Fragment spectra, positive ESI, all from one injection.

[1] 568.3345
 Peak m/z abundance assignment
  70.0659        83  C4H8N+
  72.0816        11 C4H10N+
  86.0972        22 C5H12N+
 116.0711        13 C5H10NO2+
 147.0774         9 C5H11N2O3+
 150.0921         9 C9H12NO+
 183.1497        49 C10H19N2O+
 211.1448       100 C11H19N2O2+
 213.1244        10 C10H17N2O3+
 227.1034         9 C10H15N2O4+
 244.1299        29 C10H18N3O4+
 245.1118        53
 324.2288         8 C17H30N3O3+
 358.1962         5 C11H28N5O8+
Best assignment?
C27H46N5O8+; most likely C27H45N5O8 as [M+H]+. No structure assigned. RT 481 s.

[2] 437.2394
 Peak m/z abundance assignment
  70.0659        67  C4H8N+
  86.0972         4 C5H12N+
 116.0711        14 C5H10NO2+
 197.1289         7 C10H17N2O2+
 213.1239       100 C10H17N2O3+
What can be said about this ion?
C21H33N4O6+; most likely C21H32N4O6 as [M+H]+. No structure assigned. Class: Polypeptides. RT 477 s.
Candidates for C21H32N4O6 [M+H]+, with the chance of each: CCC(C)C(NC(=O)C1CCC(=O)N1)C(=O)N1CCCC1C(=O)N1CCCC1C(=O)O (in silico) 0.07; CC(C)CC(NC(=O)C1CCC(=O)N1)C(=O)N1CCCC1C(=O)N1CCCC1C(=O)O (in silico) 0.04; other 0.89

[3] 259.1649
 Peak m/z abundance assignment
  70.0659         4  C4H8N+
  72.0816        41 C4H10N+
  84.0451         4
  86.0971        10 C5H12N+
 114.0919        70 C6H12NO+
 118.0504         6 C4H8NO3+
 118.0867        25 C5H12NO2+
 135.0444         6 C8H7O2+
 136.0477         5
 142.0866        16 C7H12NO2+
 163.0757        54 C10H11O2+
 164.0792       100
 165.0816         3
 217.0856         4
Which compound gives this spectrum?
C12H23N2O4+; most likely C12H22N2O4 as [M+H]+. No structure assigned. Class: Carboxylic acids and derivatives. RT 474 s.

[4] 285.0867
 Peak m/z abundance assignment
  70.0659        25
  86.0972        23
 105.0706        10   C8H9+
 126.1284         9
 142.1595        10
 152.1075        15
 172.0607        11
 195.1129        10
 239.0826         9 C14H11N2O2+
 239.1403        10
 249.0661        11 C15H9N2O2+
 257.0927        79 C14H13N2O3+
 267.0770       100 C15H11N2O3+
 285.0880        84 C15H13N2O4+ (precursor)
What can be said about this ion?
Tentative composition C15H13N2O4+. RT 475 s.

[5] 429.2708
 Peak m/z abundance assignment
  70.0659        72  C4H8N+
  72.0815        13 C4H10N+
  86.0972       100 C5H12N+
 116.0713        16 C5H10NO2+
 154.0867        23 C8H12NO2+
 155.0901        15
 157.0977        14 C7H13N2O2+
 167.0822        30 C8H11N2O2+
 173.1290        18 C8H17N2O2+
 185.0927        42 C8H13N2O3+
 201.1243        17 C9H17N2O3+
 267.1700        14
 268.1744        37
 280.1671        12 C14H22N3O3+
Annotation?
C20H37N4O6+; most likely C20H36N4O6 as [M+H]+. No structure assigned. RT 480 s.

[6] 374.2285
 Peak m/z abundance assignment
  70.0660        10  C4H8N+
  72.0816         5 C4H10N+
  86.0972       100 C5H12N+
 102.0557        20 C4H8NO2+
 114.0920         4
 132.1025         4 C6H14NO2+
 144.1024        25 C7H14NO2+
 158.1179         6 C8H16NO2+
 197.1293         5 C10H17N2O2+
 215.1399        49 C10H19N2O3+
 229.1344         6 C14H17N2O+
 243.1348        16 C11H19N2O4+
 245.1293        27 C14H17N2O2+
 356.1591        12
Identity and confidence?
C17H32N3O6+; most likely C17H31N3O6 as [M+H]+. No structure assigned. RT 483 s.

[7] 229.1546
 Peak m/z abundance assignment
  70.0659       100  C4H8N+
  72.0816         4 C4H10N+
  86.0972        12 C5H12N+
 115.0508         3
 116.0712         9 C5H10NO2+
 127.0504         4 C5H7N2O2+
 130.0867        20 C6H12NO2+
 151.0870        19 C8H11N2O+
 181.0979         3
 183.1127        10 C9H15N2O2+
 193.0980        12
 211.0580         3
 211.1096         5
 229.1572        19 C11H21N2O3+ (precursor)
What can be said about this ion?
Ion formula C11H21N2O3+; adduct and structure open. Class: Carboxylic acids and derivatives. RT 475 s.

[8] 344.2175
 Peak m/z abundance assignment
  70.0660         9  C4H8N+
  71.0692         3
  72.0816        34 C4H10N+
  86.0972       100 C5H12N+
  96.0452         4 C5H6NO+
 154.0866         3
 183.1496         4 C10H19N2O+
 184.1533         4
 185.1656        86 C10H21N2O+
 199.1811        15 C11H23N2O+
 213.1611        10 C11H21N2O2+
 245.1868         8 C12H25N2O3+
Best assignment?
C16H30N3O5+; most likely C16H29N3O5 as [M+H]+. No structure assigned. Class: Carboxylic acids and derivatives. RT 482 s.

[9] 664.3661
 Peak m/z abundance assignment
  70.0659        45  C4H8N+
  72.0816        27 C4H10N+
  84.0451         4
  86.0972        39 C5H12N+
 116.0712         6 C5H10NO2+
 147.0769        20 C5H11N2O3+
 185.1650         5 C10H21N2O+
 209.0931         4
 213.1243         9 C10H17N2O3+
 227.1033         9 C10H15N2O4+
 244.1299       100 C10H18N3O4+
 245.1132         5
 263.1398         4
 280.1668        10 C14H22N3O3+
Best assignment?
Ion formula C31H50N7O9+; adduct and structure open. RT 476 s.

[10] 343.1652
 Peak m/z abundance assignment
  57.0707         2
  70.0659         8  C4H8N+
  83.0499         4  C5H7O+
  86.0971         3 C5H12N+
  96.0451        68 C5H6NO+
 120.0813        16 C8H10N+
 146.0605        19 C9H8NO+
 164.0709         3
 166.0868        18 C9H12NO2+
 183.1497         4
 184.1531         4
 192.0660        12 C10H10NO3+
 297.1605         3 C18H21N2O2+
 343.1664       100 C19H23N2O4+ (precursor)
Annotation?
Ion formula C19H23N2O4+; adduct and structure open. Class: Carboxylic acids and derivatives. RT 480 s.

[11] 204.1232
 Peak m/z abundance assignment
  60.0452         3
  86.0972       100 C5H12N+
 102.0557         4
 132.1024        13 C6H14NO2+
 158.1180        86 C8H16NO2+
 159.1218         2
What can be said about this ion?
Ion formula C9H18NO4+; adduct and structure open. Class: Carboxylic acids and derivatives. RT 482 s.

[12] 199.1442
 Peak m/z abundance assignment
  72.0815       100 C4H10N+
 100.0763        10 C5H10NO+
 106.9925        30
 125.0031        20
 126.1282        46 C8H16N+
 151.0870         5 C8H11N2O+
 153.1026         6 C8H13N2O+
 154.0867        18 C8H12NO2+
 154.1230        24 C9H16NO+
 158.0033        39
 171.1497        61 C9H19N2O+
 176.0137         7
 181.0986         9
 199.1444        99 C10H19N2O2+ (precursor)
What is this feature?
Ion formula C10H19N2O2+; adduct and structure open. Class: Carboxylic acids and derivatives. RT 477 s.

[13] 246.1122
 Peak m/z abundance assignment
  70.0659        36  C4H8N+
  71.0693        16
  86.0971        15
 121.0653         8  C8H9O+
 151.0759        30 C9H11O2+
 161.0602        17 C10H9O2+
 172.1336         9
 200.1281        30
 203.0935         7
 204.1023        10 C12H14NO2+
 218.1184         8 C13H16NO2+
 228.1013         8
 228.1249         9
 246.1133       100 C14H16NO3+ (precursor)
Which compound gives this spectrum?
Ion formula C14H16NO3+; adduct and structure open. RT 476 s.

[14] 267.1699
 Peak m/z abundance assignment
  70.0660         9  C4H8N+
  74.0608        14 C3H8NO+
  86.0970        14 C5H12N+
 137.0604        11 C8H9O2+
 154.0502        15 C7H8NO3+
 154.0867       100 C8H12NO2+
 168.0659        12 C8H10NO3+
 177.1022         8 C10H13N2O+
 207.1141        11 C11H15N2O2+
 221.1287        10 C12H17N2O2+
 221.1656        24 C13H21N2O+
 224.1289        44 C12H18NO3+
 249.1235        15
 267.1718        50 C14H23N2O3+ (precursor)
Which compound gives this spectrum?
Ion formula C14H23N2O3+; adduct and structure open. RT 474 s.

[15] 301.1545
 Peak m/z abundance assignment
  70.0659         7  C4H8N+
  81.0342         6  C5H5O+
  86.0971         6 C5H12N+
  88.0400         8 C3H6NO2+
  98.0607         5 C5H8NO+
 116.0711        12 C5H10NO2+
 142.0504         7 C6H8NO3+
 142.1230         5 C8H16NO+
 144.1023        35 C7H14NO2+
 209.1291        24 C11H17N2O2+
 228.1024         3 C14H14NO2+
 241.1342        44 C15H17N2O+
 255.1356        10
 301.1548       100 C17H21N2O3+ (precursor)
Annotation?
Formula only (level 4): C17H20N2O3, [M+H]+. RT 475 s.

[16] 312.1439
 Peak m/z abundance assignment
  70.0660        16  C4H8N+
  72.0816        16 C4H10N+
  81.0342        26  C5H5O+
  86.0972        25 C5H12N+
 138.0918        25 C8H12NO+
 150.0916        11 C9H12NO+
 168.1027        18 C9H14NO2+
 198.0766        25 C9H12NO4+
 218.0823        23 C12H12NO3+
 248.1288        13 C14H18NO3+
 289.1349        13
 294.1329        14
 295.1084        13
 312.1461       100 C15H22NO6+ (precursor)
Which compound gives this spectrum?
C15H22NO6+; most likely C15H21NO6 as [M+H]+. No structure assigned. RT 475 s.

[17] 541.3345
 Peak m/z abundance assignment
  70.0659        47  C4H8N+
  72.0816        19 C4H10N+
  84.0451         3
  86.0971         9 C5H12N+
 116.0711         5 C5H10NO2+
 186.1240         5 C8H16N3O2+
 197.0931         7 C9H13N2O3+
 197.1289         3
 214.1192        69 C9H16N3O3+
 229.1555       100 C11H21N2O3+
 268.1656         3
 313.1876         3
 328.2242         3
What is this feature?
Ion formula C25H45N6O7+; adduct and structure open. RT 478 s.

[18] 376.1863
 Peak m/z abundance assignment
  70.0659        33  C4H8N+
  72.0815         5 C4H10N+
  84.0453         5 C4H6NO+
  86.0972        23 C5H12N+
 116.0710        14 C5H10NO2+
 120.0814        11 C8H10N+
 136.0762         6 C8H10NO+
 147.0921        28 C9H11N2+
 231.1343         4 C10H19N2O4+
 233.1665         8 C14H21N2O+
 279.1345        10 C14H19N2O4+
 328.1561         4
 358.1696        16
 376.1874       100 C19H26N3O5+ (precursor)
Best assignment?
Tentative composition C19H26N3O5+. RT 475 s.

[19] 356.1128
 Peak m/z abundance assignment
  70.0658        28  C4H8N+
  86.0972        21
  96.0452        11 C5H6NO+
 192.1021        13 C11H14NO2+
 201.0551       100 C12H9O3+
 211.1445        11
 212.1479        16
 261.0759         9 C14H13O5+
 268.0973        19 C16H14NO3+
 296.0923        28 C17H14NO4+
 310.1858        15
 312.1230        10
 320.1701        13
 356.1127        26 C19H18NO6+ (precursor)
Identity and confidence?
Formula C19H17NO6 ([M+H]+), rings plus double bonds: 12. No structure assigned. RT 477 s.

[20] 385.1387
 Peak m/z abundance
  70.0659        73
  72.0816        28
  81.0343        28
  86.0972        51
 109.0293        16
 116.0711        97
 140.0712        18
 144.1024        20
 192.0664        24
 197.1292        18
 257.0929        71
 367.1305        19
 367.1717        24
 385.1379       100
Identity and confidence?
Unknown. RT 484 s.

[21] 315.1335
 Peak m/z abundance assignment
  70.0659        27  C4H8N+
  86.0972        39 C5H12N+
  88.0399        15 C3H6NO2+
  96.0452        13 C5H6NO+
 105.0705        16   C8H9+
 144.1026        14 C7H14NO2+
 157.1343        14
 195.0928        23 C13H11N2+
 220.0977        15 C12H14NO3+
 255.1128        14
 269.0829        21 C16H13O4+
 269.1535        19
 297.1219        23
 315.1360       100 C17H19N2O4+ (precursor)
Identity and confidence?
Tentative composition C17H19N2O4+. RT 481 s.

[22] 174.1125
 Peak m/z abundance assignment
  86.0971       100 C5H12N+
 128.1073        88 C7H14NO+
 132.1023        32 C6H14NO2+
 174.1127         5 C8H16NO3+ (precursor)
What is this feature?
Ion formula C8H16NO3+; adduct and structure open. Class: Carboxylic acids and derivatives. RT 477 s.

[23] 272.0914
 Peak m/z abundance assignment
  86.0971         2
 105.0705         3
 154.0867        24
 198.0919         5 C13H12NO+
 226.0866         8 C14H12NO2+
 254.0814       100 C15H12NO3+
 254.1069         3
 255.0865         5
What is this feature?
Ion formula C15H14NO4+; adduct and structure open. RT 476 s.

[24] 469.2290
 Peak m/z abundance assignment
  70.0659        23  C4H8N+
  86.0972        61 C5H12N+
 116.0712       100 C5H10NO2+
 213.0872         3
 229.1563         4 C11H21N2O3+
 241.0822         6 C10H13N2O5+
Best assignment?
Ion formula C21H33N4O8+; adduct and structure open. Class: Polypeptides. RT 475 s.

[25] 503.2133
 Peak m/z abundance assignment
  70.0660        97  C4H8N+
  71.0693         5
  84.0452         4 C4H6NO+
  86.0972         7 C5H12N+
 116.0712         8 C5H10NO2+
 120.0815         8 C8H10N+
 129.0663         4 C5H9N2O2+
 227.1041         4 C10H15N2O4+
 231.1144         8 C13H15N2O2+
 240.0987         4 C10H14N3O4+
 245.1140       100 C10H17N2O5+
 263.1392        21 C14H19N2O3+
 263.1756        15 C15H23N2O2+
 264.1429        22
Identity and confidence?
C24H31N4O8+; most likely C24H30N4O8 as [M+H]+. No structure assigned. RT 482 s.

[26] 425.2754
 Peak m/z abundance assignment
  70.0660        69  C4H8N+
  72.0816        37 C4H10N+
  86.0972        59 C5H12N+
 116.0712        56 C5H10NO2+
 132.0660        14 C5H10NO3+
 169.1341        42 C9H17N2O+
 183.1130        10 C9H15N2O2+
 197.1290       100 C10H17N2O2+
 215.1396        40 C10H19N2O3+
 229.1554        21 C11H21N2O3+
 266.1513        10 C13H20N3O3+
 341.1554        13
 362.1295        10
 365.1717        13
What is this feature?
C21H37N4O5+; most likely C21H36N4O5 as [M+H]+. No structure assigned. RT 479 s.

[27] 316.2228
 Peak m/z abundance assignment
  70.0660         8  C4H8N+
  86.0972       100 C5H12N+
 132.1022         6 C6H14NO2+
 157.1340        96 C8H17N2O+
 158.1180        12 C8H16NO2+
 185.1290        12 C9H17N2O2+
 199.1810         9 C11H23N2O+
 204.1239         7 C9H18NO4+
 210.1130         7
 220.0978         8
 270.0771         3
 270.1636         4
 284.1088         4
 288.1725         4
Which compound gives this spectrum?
C15H30N3O4+; most likely C15H29N3O4 as [M+H]+. No structure assigned. RT 483 s.
Candidates for C15H29N3O4 [M+H]+, with the chance of each: Ala-Ile-Ile, CCC(C)C(NC(=O)C(NC(=O)C(C)N)C(C)CC)C(=O)O 0.08; Ala-Ile-Leu, CCC(C)C(NC(=O)C(C)N)C(=O)NC(CC(C)C)C(=O)O 0.06; Ala-Leu-Ile, CCC(C)C(NC(=O)C(CC(C)C)NC(=O)C(C)N)C(=O)O 0.05; Ala-Leu-Leu, CC(C)CC(NC(=O)C(CC(C)C)NC(=O)C(C)N)C(=O)O 0.03; other 0.78

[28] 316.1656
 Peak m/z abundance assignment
  70.0659         2  C4H8N+
  86.0972        20 C5H12N+
 132.1023         3 C6H14NO2+
 157.1340        11 C8H17N2O+
 158.1180         8 C8H16NO2+
 178.0868         7 C10H12NO2+
 185.1290         4 C9H17N2O2+
 186.0920         2 C12H12NO+
 203.1395         5
 220.0978         2 C12H14NO3+
 229.0868         2 C14H13O3+
 270.1609        14 C16H20N3O+
 299.1401         2 C17H19N2O3+
 316.1665       100 C17H22N3O3+ (precursor)
Annotation?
C17H22N3O3+; most likely C17H21N3O3 as [M+H]+. No structure assigned. Class: Carboxylic acids and derivatives. RT 477 s.

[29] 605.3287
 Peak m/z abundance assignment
  70.0659       100  C4H8N+
  71.0693         6
  72.0816        19 C4H10N+
  86.0973        14 C5H12N+
 116.0711         8 C5H10NO2+
 120.0811        15 C8H10N+
 121.0845         5
 197.0930         9 C9H13N2O3+
 213.1243         5 C10H17N2O3+
 214.1191        51 C9H16N3O3+
 245.1137        47 C10H17N2O5+
 246.1166        21
 279.1347        90 C14H19N2O4+
 282.1825         6 C14H24N3O3+
Best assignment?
C29H45N6O8+; most likely C29H44N6O8 as [M+H]+. No structure assigned. Class: Polypeptides. RT 476 s.

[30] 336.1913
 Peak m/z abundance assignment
  70.0660         7  C4H8N+
  72.0815        12 C4H10N+
  84.0451         6 C4H6NO+
 120.0813        13 C8H10N+
 143.1182        25 C7H15N2O+
 144.1023        65 C7H14NO2+
 147.0921       100 C9H11N2+
 149.1077        15 C9H13N2+
 178.0867        21 C10H12NO2+
 179.0902        18
 276.1351        45 C14H18N3O3+
 290.1209         7
 294.1452        10 C14H20N3O4+
 318.1819        23 C17H24N3O3+
What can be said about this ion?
C17H26N3O4+; most likely C17H25N3O4 as [M+H]+. No structure assigned. RT 476 s.

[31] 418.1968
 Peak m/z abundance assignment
  70.0659        53  C4H8N+
  86.0972        16 C5H12N+
  98.0607        10 C5H8NO+
 116.0711        15 C5H10NO2+
 126.0555         8 C6H8NO2+
 128.0711         6 C6H10NO2+
 144.1025         8 C7H14NO2+
 146.0816        22 C6H12NO3+
 156.0773         8 C6H10N3O2+
 178.0868        98 C10H12NO2+
 213.1240       100 C10H17N2O3+
 259.1660         9 C12H23N2O4+
 275.1399        17 C15H19N2O3+
 418.2000        11 C21H28N3O6+ (precursor)
What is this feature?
C21H28N3O6+; most likely C21H27N3O6 as [M+H]+. No structure assigned. RT 484 s.

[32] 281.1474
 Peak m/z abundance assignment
  86.0608        26 C4H8NO+
  88.0400         7 C3H6NO2+
 120.0814         9 C8H10N+
 137.0601        49 C8H9O2+
 140.0687        20 C5H11NNaO2+
 168.0654         9 C8H10NO3+
 178.0872        16 C10H12NO2+
 182.0793        78 C7H13NNaO3+
 194.0816        78 C10H12NO3+
 246.1127        13
 259.1238         8
 263.1093        16
 264.1229         7
 281.1480       100 C12H22N2NaO4+ (precursor)
Best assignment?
C12H22N2NaO4+; most likely C12H22N2O4 as [M+Na]+. No structure assigned. Class: Carboxylic acids and derivatives. Another ion of the same compound would help confirm this. RT 474 s.

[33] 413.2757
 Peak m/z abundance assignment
  70.0659        66  C4H8N+
  72.0816        33 C4H10N+
  84.0451         9 C4H6NO+
  86.0972       100 C5H12N+
 116.0712        38 C5H10NO2+
 120.0814        12 C8H10N+
 154.0865         9 C8H12NO2+
 157.1341        24 C8H17N2O+
 169.0980        16 C8H13N2O2+
 185.1293        41 C9H17N2O2+
 229.1562        13 C11H21N2O3+
 270.1321        13
 280.1448        21
 318.1526         9
Annotation?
C20H37N4O5+; most likely C20H36N4O5 as [M+H]+. No structure assigned. Class: Polypeptides. RT 480 s.

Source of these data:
Source given for the study: cereal vinegar sediment (food)
Mass spectrometer: Q Exactive HF-X
Method: positive mode, HSS T3, Q Exactive HF-X
Material: cereal vinegar sediment
Extract: 80% methanol
Project: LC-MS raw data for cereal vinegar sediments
